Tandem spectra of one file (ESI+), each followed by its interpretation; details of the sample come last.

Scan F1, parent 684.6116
211.207=1
370.361=2
371.370=1
383.314=4 "C23H43O4+"
411.347=42 "C25H47O4+"
439.377=38 "C27H51O4+"
467.407=29 "C29H55O4+"
495.441=25 "C31H59O4+ (loss of C10H23NO2)"
523.472=21 "C33H63O4+ (loss of C8H19NO2)"
682.447=1
684.612=100 "precursor"
Interpretation: [M+NH4]+ of TG 38:0, C41H78O6 (rule-based lipid annotation). It comes off at 9.1 min.

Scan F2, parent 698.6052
147.116=3
161.132=4
367.336=13 "C27H43+"
369.352=100 "C27H45+"
647.575=11
663.566=5 "C45H75O3+ (loss of H2O + NH3)"
680.597=7 "C45H78NO3+ (loss of H2O)"
698.607=16 "precursor"
Interpretation: Likely formula C45H76O4 ([M+NH4]+, ion C45H80NO4+). Likely class: Steroids and steroid derivatives. Confidence 0.96. It comes off at 9.2 min.

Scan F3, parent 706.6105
303.231=6 "C20H31O2+"
367.335=6 "C27H43+"
369.351=100 "C27H45+"
671.574=29 "C47H75O2+ (loss of H2O + NH3)"
706.609=26 "precursor"
Interpretation: Lipid CE 20:4;O (C47H76O3, [M+NH4]+); chains and positions are not fixed. Confidence 0.99. It comes off at 9.2 min.

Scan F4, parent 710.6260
265.252=1
369.353=6 "C27H45+"
370.352=2
371.358=2
372.363=1 "C26H46N+"
409.330=3 "C25H45O4+"
410.045=2
411.345=29 "C25H47O4+"
437.360=29 "C27H49O4+"
439.375=5 "C27H51O4+"
465.395=12 "C29H53O4+"
467.403=1
493.423=5 "C31H57O4+"
495.440=2 "C31H59O4+"
521.450=3
523.476=7 "C33H63O4+ (loss of C10H21NO2)"
549.486=7 "C35H65O4+ (loss of C8H19NO2)"
577.518=17 "C37H69O4+ (loss of C6H15NO2)"
675.596=2 "C43H79O5+ (loss of H2O + NH3)"
692.644=1
693.587=1
710.627=100 "precursor"
Interpretation: [M+NH4]+ of TG 40:1, C43H80O6 (rule-based lipid annotation). It comes off at 9.2 min.

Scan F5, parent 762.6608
102.129=1
184.073=5 "C9H12O4+•"
263.235=1
463.377=5 "C29H51O4+"
465.392=23 "C29H53O4+"
467.407=2 "C29H55O4+"
489.393=3 "C31H53O4+"
491.409=13 "C31H55O4+"
517.426=2 "C33H57O4+"
519.439=8 "C33H59O4+"
545.456=10 "C35H61O4+"
547.471=3 "C35H63O4+"
573.486=13 "C37H65O4+ (loss of C10H23NO2)"
575.501=3 "C37H67O4+ (loss of C10H21NO2)"
601.518=3 "C39H69O4+ (loss of C8H19NO2)"
680.617=13 "C42H82NO5+ (loss of C5H6O)"
702.596=1
745.636=4 "C47H85O6+ (loss of NH3)"
762.657=100 "precursor"
Interpretation: Composition C47H88NO6+; not identified further. Likely class: Glycerolipids. Confidence 0.98. It comes off at 9.3 min.

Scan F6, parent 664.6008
367.334=12 "C27H43+"
369.351=100 "C27H45+"
370.355=4
647.572=27 "C45H75O2+ (loss of NH3)"
664.597=32 "precursor"
Interpretation: Lipid: CE 18:3 (C45H74O2, [M+NH4]+). It comes off at 9.3 min.

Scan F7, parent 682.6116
279.231=3
367.335=23 "C27H43+"
369.350=100 "C27H45+"
647.575=21 "C45H75O2+ (loss of H2O + NH3)"
682.617=7 "precursor"
Interpretation: Lipid CE 18:2;O (C45H76O3, [M+NH4]+); chains and positions are not fixed. Confidence 0.96. It comes off at 9.3 min.

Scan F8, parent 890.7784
261.221=8 "C18H29O+"
573.485=18 "C37H65O4+"
577.517=26 "C37H69O4+"
599.501=27
837.729=10 "C55H97O5+ (loss of 2 H2O + NH3)"
855.739=100 "C55H99O6+ (loss of H2O + NH3)"
890.776=41 "precursor"
Interpretation: Likely formula C55H100O7 ([M+NH4]+, ion C55H104NO7+). Likely class: Glycerolipids. Confidence 0.99. It comes off at 9.3 min.

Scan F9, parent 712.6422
411.347=5 "C25H47O4+"
439.379=62 "C27H51O4+"
467.409=49 "C29H55O4+"
495.440=21 "C31H59O4+"
523.472=42 "C33H63O4+ (loss of C10H23NO2)"
551.502=14 "C35H67O4+ (loss of C8H19NO2)"
712.644=100 "precursor"
Interpretation: Level 3: TG 40:0 | C43H82O6 | [M+NH4]+. It comes off at 9.5 min.

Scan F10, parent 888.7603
277.216=10 "C18H29O2+"
575.503=20 "C37H67O4+"
577.516=26 "C37H69O4+"
589.482=33 "C37H65O5+"
591.498=10 "C37H67O5+"
615.497=66 "C39H67O5+"
853.722=6 "C55H97O6+ (loss of H2O + NH3)"
871.737=100 "C55H99O7+ (loss of NH3)"
888.763=99 "precursor"
Interpretation: Likely formula C55H98O7 ([M+NH4]+, ion C55H102NO7+). Likely class: Glycerolipids. Confidence 1.00. It comes off at 9.5 min.

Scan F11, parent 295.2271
67.056=4
79.056=3
81.072=4
93.070=6 "C7H9+"
95.086=4 "C7H11+"
99.081=3 "C6H11O+ (loss of C12H20O2)"
107.086=3 "C8H11+ (loss of C10H20O3)"
121.101=5 "C9H13+ (loss of C9H18O3)"
133.101=4 "C10H13+ (loss of C8H18O3)"
135.118=7 "C10H15+ (loss of C8H16O3)"
149.136=4
151.110=9
161.132=6 "C12H17+ (loss of C6H14O3)"
167.107=4
179.142=35 "C12H19O+ (loss of C6H12O2)"
235.169=5 "C15H23O2+ (loss of C3H8O)"
259.205=5 "C18H27O+ (loss of 2 H2O)"
277.216=100 "C18H29O2+ (loss of H2O)"
295.227=50 "precursor"
Interpretation: C18H30O3, seen as [M+H]+: FA 18:3;O. Class: fatty acid. It comes off at 9.5 min.

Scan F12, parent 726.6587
439.376=6 "C27H51O4+"
453.393=35 "C28H53O4+"
467.407=30 "C29H55O4+"
481.421=28
495.438=6 "C31H59O4+"
509.454=19 "C32H61O4+"
523.474=8 "C33H63O4+"
537.488=21 "C34H65O4+ (loss of C10H23NO2)"
551.497=1
565.527=2
724.352=1
726.659=100 "precursor"
Interpretation: [M+NH4]+ of TG 41:0, C44H84O6 (rule-based lipid annotation). It comes off at 9.6 min.

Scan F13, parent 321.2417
71.087=6 "C5H11+"
81.036=5
81.072=10
91.053=5 "C7H7+"
93.067=5
95.088=6
119.087=5
121.069=7
121.104=11
131.085=7 "C10H11+ (loss of C10H22O3)"
145.100=10
147.114=5
151.113=10 "C10H15O+ (loss of C10H18O2)"
163.104=5
177.125=4
187.150=8
191.146=16
193.165=7
205.158=98 "C14H21O+ (loss of C6H12O2)"
207.140=7
219.171=5
238.156=10 "C14H22O3+•"
257.224=4
279.217=9
285.217=13
303.232=66 "C20H31O2+ (loss of H2O)"
304.144=4
321.240=100 "precursor"
Interpretation: Composition C20H33O3+; not identified further. Confidence 1.00. It comes off at 9.6 min.

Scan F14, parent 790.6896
261.221=2 "C18H29O+"
263.237=1
467.410=1 "C29H55O4+"
491.409=16 "C31H55O4+"
493.424=28 "C31H57O4+"
495.440=21 "C31H59O4+"
517.424=20 "C33H57O4+"
519.439=9 "C33H59O4+"
521.455=4 "C33H61O4+"
545.456=23 "C35H61O4+"
547.469=7 "C35H63O4+"
573.487=18 "C37H65O4+"
575.501=13 "C37H67O4+"
601.518=13 "C39H69O4+ (loss of C10H23NO2)"
603.532=2 "C39H71O4+ (loss of C10H21NO2)"
755.655=3 "C49H87O5+ (loss of H2O + NH3)"
773.664=10 "C49H89O6+ (loss of NH3)"
788.162=1
790.689=100 "precursor"
Interpretation: triacylglycerol; TG 46:3; C49H88O6; [M+NH4]+. It comes off at 9.7 min.

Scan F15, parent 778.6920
221.048=2
263.236=1 "C18H31O+"
473.330=2
479.410=9 "C30H55O4+"
481.425=24 "C30H57O4+"
491.408=4 "C31H55O4+"
493.423=4 "C31H57O4+"
495.444=1 "C31H59O4+"
505.426=12 "C32H57O4+"
507.440=5 "C32H59O4+"
509.461=1
519.436=12
521.456=3 "C33H61O4+"
522.529=2
533.456=6 "C34H61O4+"
535.475=3 "C34H63O4+"
540.529=1
547.469=4 "C35H63O4+"
549.486=1 "C35H65O4+"
561.483=12
563.500=2 "C36H67O4+"
575.502=9 "C37H67O4+"
577.520=4 "C37H69O4+"
589.515=4
743.623=7
760.758=1
761.650=2
778.690=100 "precursor"
Interpretation: [M+NH4]+ of TG 45:2, C48H88O6 (rule-based lipid annotation). Sum composition; the individual chains are not resolved. It comes off at 9.7 min.

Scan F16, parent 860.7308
313.275=3
549.486=55 "C35H65O4+"
551.502=100 "C35H67O4+"
575.506=6 "C37H67O4+"
577.518=14 "C37H69O4+"
587.463=8 "C37H63O5+"
601.515=3
843.674=3
843.708=27 "C53H95O7+ (loss of NH3)"
Interpretation: Likely formula C53H94O7 ([M+NH4]+, ion C53H98NO7+). Confidence 0.97. It comes off at 9.7 min.

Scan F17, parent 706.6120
147.116=3
161.131=3
259.239=3
303.231=4 "C20H31O2+"
321.240=4
367.335=40 "C27H43+"
369.350=98 "C27H45+"
385.345=25 "C27H45O+"
671.584=4
689.586=4 "C47H77O3+ (loss of NH3)"
706.610=100 "precursor"
Interpretation: Lipid CE 20:4;O (C47H76O3, [M+NH4]+); chains and positions are not fixed. Confidence 0.97. It comes off at 9.8 min.

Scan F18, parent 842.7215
243.210=1
261.221=3 "C18H29O+"
285.243=1
337.273=1 "C21H37O3+"
521.455=3 "C33H61O4+"
543.439=4 "C35H59O4+"
545.455=24 "C35H61O4+"
547.471=33 "C35H63O4+"
549.484=3 "C35H65O4+"
569.452=3
571.470=8 "C37H63O4+"
573.485=4 "C37H65O4+"
575.501=2 "C37H67O4+"
597.487=24 "C39H65O4+"
599.503=6 "C39H67O4+"
601.519=1
807.682=3 "C53H91O5+ (loss of H2O + NH3)"
825.695=21 "C53H93O6+ (loss of NH3)"
840.036=1
842.721=100 "precursor"
Interpretation: Level 3: TG 50:5 | C53H92O6 | [M+NH4]+. It comes off at 9.8 min.

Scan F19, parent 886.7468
573.483=2
575.501=49 "C37H67O4+"
577.517=51 "C37H69O4+"
587.470=2
599.502=2
603.535=2
613.481=3 "C39H65O5+"
851.718=3 "C55H95O6+ (loss of H2O + NH3)"
869.719=19 "C55H97O7+ (loss of NH3)"
886.749=100 "precursor"
Interpretation: Tentative composition C55H100NO7+. It comes off at 9.8 min.

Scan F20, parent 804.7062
261.220=1 "C18H29O+"
285.241=1 "C17H33O3+"
337.272=1 "C21H37O3+"
505.424=5 "C32H57O4+"
507.439=9 "C32H59O4+"
509.455=10 "C32H61O4+"
517.426=1 "C33H57O4+"
519.441=2 "C33H59O4+"
522.520=2
523.467=2
531.438=5 "C34H59O4+"
533.454=3 "C34H61O4+"
535.470=1 "C34H63O4+"
545.454=7 "C35H61O4+"
547.469=15 "C35H63O4+"
549.481=1
559.469=8 "C36H63O4+"
561.489=3 "C36H65O4+"
563.502=1 "C36H67O4+"
573.485=2 "C37H65O4+"
575.500=6 "C37H67O4+"
587.503=1 "C38H67O4+"
589.516=1 "C38H69O4+"
603.534=6 "C39H71O4+"
769.674=1 "C50H89O5+ (loss of H2O + NH3)"
786.761=2
787.679=5 "C50H91O6+ (loss of NH3)"
804.706=100 "precursor"
Interpretation: Level 3: TG 47:3 | C50H90O6 | [M+NH4]+. Sum composition; the individual chains are not resolved. It comes off at 9.8 min.

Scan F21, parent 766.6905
465.393=7 "C29H53O4+"
467.409=41 "C29H55O4+"
493.424=52 "C31H57O4+"
495.439=14 "C31H59O4+"
521.455=17 "C33H61O4+"
523.471=8 "C33H63O4+"
549.486=14 "C35H65O4+"
551.500=9 "C35H67O4+"
577.518=30 "C37H69O4+ (loss of C10H23NO2)"
605.548=3 "C39H73O4+ (loss of C8H19NO2)"
749.672=2
766.690=100 "precursor"
Interpretation: Level 3: TG 44:1 | C47H88O6 | [M+NH4]+. It comes off at 9.9 min.

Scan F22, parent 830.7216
261.223=1 "C18H29O+"
299.260=1
311.254=1
509.459=2
519.432=1
521.453=1 "C33H61O4+"
531.441=3 "C34H59O4+"
533.456=8 "C34H61O4+"
535.470=14 "C34H63O4+"
537.488=2 "C34H65O4+"
545.459=3 "C35H61O4+"
547.470=2 "C35H63O4+"
549.490=3 "C35H65O4+"
557.462=2
559.473=7 "C36H63O4+"
561.483=3
571.471=7 "C37H63O4+"
573.489=10 "C37H65O4+"
575.495=2
585.487=3 "C38H65O4+"
587.502=2 "C38H67O4+"
589.520=1 "C38H69O4+"
599.498=2
601.520=3 "C39H69O4+"
795.689=2 "C52H91O5+ (loss of H2O + NH3)"
812.788=2
813.697=7 "C52H93O6+ (loss of NH3)"
830.722=100 "precursor"
Interpretation: triacylglycerol; TG 49:4; C52H92O6; [M+NH4]+. It comes off at 9.9 min.

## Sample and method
Sample origin: Homo sapiens
Material: plasma
Study: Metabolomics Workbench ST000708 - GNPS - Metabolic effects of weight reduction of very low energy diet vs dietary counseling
